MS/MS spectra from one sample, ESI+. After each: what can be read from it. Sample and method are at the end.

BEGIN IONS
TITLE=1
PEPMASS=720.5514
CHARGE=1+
95.0847 2
97.1006 3
109.1006 3
123.1165 2
184.0728 44 C5H15NO4P+
296.2945 2
327.2885 3
565.5151 3
579.5325 100 C37H71O4+
END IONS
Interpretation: Ion formula C39H79NO8P+; adduct and structure open. Retention 1313 s.

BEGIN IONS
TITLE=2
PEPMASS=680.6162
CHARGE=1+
260.2365 18 C18H30N+
261.2208 19 C18H29O+
262.2521 35 C18H32N+
278.2470 31 C18H32NO+
280.2626 38 C18H34NO+
296.2577 19 C18H34NO2+
298.2733 21 C18H36NO2+
644.5959 29 C42H78NO3+ loss of 2 H2O
662.6063 100 C42H80NO4+ loss of H2O
680.6145 23 C42H82NO5+ precursor
END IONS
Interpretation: Ion C42H82NO5+, likely [M+H]+ of C42H81NO5; structure open. Retention 1351 s.

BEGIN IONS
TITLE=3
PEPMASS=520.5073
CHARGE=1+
236.2368 3
252.2682 13 C17H34N+
256.2632 2
264.2677 100 C18H34N+
282.2784 20 C18H36NO+
520.5079 3 C34H66NO2+ precursor
END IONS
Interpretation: Ion formula C34H66NO2+; adduct and structure open. Retention 1272 s.

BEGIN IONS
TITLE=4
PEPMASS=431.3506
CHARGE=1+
151.0751 14 C9H11O2+
165.0908 10 C10H13O2+
167.0699 100 C9H11O3+
179.0700 7 C10H11O3+
193.0855 14 C11H13O3+
203.1062 7 C13H15O2+
207.1012 20 C12H15O3+
221.1168 12 C13H17O3+
413.3404 8 C28H45O2+ loss of H2O
431.3499 43 C28H47O3+ precursor
END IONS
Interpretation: Ion formula C28H47O3+; adduct and structure open. Retention 975 s.

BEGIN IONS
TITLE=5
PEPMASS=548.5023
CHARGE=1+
95.0849 5 C7H11+
96.0802 6 C6H10N+
121.1007 5 C9H13+
133.1007 6 C10H13+
135.1164 6 C10H15+
147.1164 7 C11H15+
259.2413 22 C19H31+
272.2578 18 C16H34NO2+
276.2677 100 C19H34N+
294.2782 18 C19H36NO+
END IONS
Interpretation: Ion formula C35H66NO3+; adduct and structure open. Retention 1112 s.

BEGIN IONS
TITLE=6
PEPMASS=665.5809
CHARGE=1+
115.0861 100 C5H11N2O+
116.0701 7 C5H10NO2+
133.0968 5 C5H13N2O2+
347.3047 13 C22H39N2O+
365.3155 36 C22H41N2O2+
366.2994 17 C22H40NO3+
383.3260 24 C22H43N2O3+
397.3415 8 C23H45N2O3+
401.3361 5 C22H45N2O4+
665.5770 5 C40H77N2O5+ precursor
END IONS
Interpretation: Ion C40H77N2O5+, likely [M+H]+ of C40H76N2O5; structure open. Retention 1226 s.
Structure candidates for C40H76N2O5 [M+H]+, most likely first: CCCCCCCCC=CCCCCCCCC(=O)OC(CCCCCCCCCCCCCC)CC(=O)NC(CCCN)C(=O)O (in silico) (18%); CCCCCCCCC=CCCCCCCCC(=O)OC(CCCCCCCC)CCCCCCCC(=O)NC(CCCN)C(=O)O (9%); other (73%)

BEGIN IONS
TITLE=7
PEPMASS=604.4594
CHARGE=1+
95.0851 9 C7H11+
109.1009 8 C8H13+
123.1166 5 C9H15+
124.0061 13 C2H6NO3S+
270.2424 6 C16H32NO2+
334.2408 100 C17H36NO3S+
352.2512 37 C17H38NO4S+
568.4382 4 C33H62NO4S+ loss of 2 H2O
586.4488 58 C33H64NO5S+ loss of H2O
604.4594 5 C33H66NO6S+ precursor
END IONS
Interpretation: Ion C33H66NO6S+, likely [M+H]+ of C33H65NO6S; structure open. Retention 799 s.
Structure candidates for C33H65NO6S [M+H]+, most likely first: CCCCCCCCC=CCCCCC(O)C(=O)NC(CS(=O)(=O)O)C(O)CCCCCCCCCCCCCC (12%); other (88%)

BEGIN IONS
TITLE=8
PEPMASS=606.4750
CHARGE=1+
109.1009 4 C8H13+
124.0061 16 C2H6NO3S+
252.2684 4 C17H34N+
272.2583 11 C16H34NO2+
334.2408 100 C17H36NO3S+
335.2440 5
336.2373 5 C16H34NO6+
348.2561 12 C18H38NO3S+
352.2511 23 C17H38NO4S+
588.4642 40 C33H66NO5S+ loss of H2O
END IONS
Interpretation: Best ion formula, uncertain: C33H68NO6S+. Retention 800 s.

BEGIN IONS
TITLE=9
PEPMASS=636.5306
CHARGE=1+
97.1006 43 C7H13+
111.1163 27 C8H15+
125.1320 14 C9H17+
142.0261 10 C2H9NO4P+
155.0100 20 C3H8O5P+
173.0206 10 C3H10O6P+
269.2832 100 C18H37O+
285.2781 27 C18H37O2+
383.2549 15 C18H40O6P+
618.5792 22
END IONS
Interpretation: Ion formula C35H75NO6P+; adduct and structure open. Class: Glycerophospholipids. Retention 1276 s.

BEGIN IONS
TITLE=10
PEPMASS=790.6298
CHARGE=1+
183.9913 100 C7H5O4P+•
538.4387 2
702.6831 2
703.6238 9
754.6857 2
772.6738 24
END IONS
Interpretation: Ion formula C44H89NO8P+; adduct and structure open. Class: Glycerophospholipids. Retention 1376 s.

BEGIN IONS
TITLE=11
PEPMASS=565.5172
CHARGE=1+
95.0850 100 C7H11+
97.1007 38 C7H13+
109.1008 87 C8H13+
121.1008 33 C9H13+
123.1165 57 C9H15+
135.1165 43 C10H15+
137.1322 34 C10H17+
149.1322 29 C11H17+
511.4864 42 C36H63O+ loss of 3 H2O
529.4973 82 C36H65O2+ loss of 2 H2O
END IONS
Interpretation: Ion formula C36H69O4+; adduct and structure open. Class: Fatty Acyls. Retention 1011 s.

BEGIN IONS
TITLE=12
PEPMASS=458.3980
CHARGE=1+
135.1166 15 C10H15+
175.1476 21 C13H19+
177.1629 15 C13H21+
191.1790 83 C14H23+
203.1791 41 C15H23+
217.1949 22 C16H25+
219.1734 15 C15H23O+
231.2104 21 C17H27+
245.2254 15 C18H29+
423.3610 100 C30H47O+ loss of H2O + NH3
END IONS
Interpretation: Ion C30H52NO2+, likely [M+NH4]+ of C30H48O2; structure open. Retention 826 s.

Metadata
Source given for the study: soil microbial community
Instrument: LTQ Orbitrap Velos Pro
Material: arid grassland soil
Time: 20 min after wet-up
Treatment: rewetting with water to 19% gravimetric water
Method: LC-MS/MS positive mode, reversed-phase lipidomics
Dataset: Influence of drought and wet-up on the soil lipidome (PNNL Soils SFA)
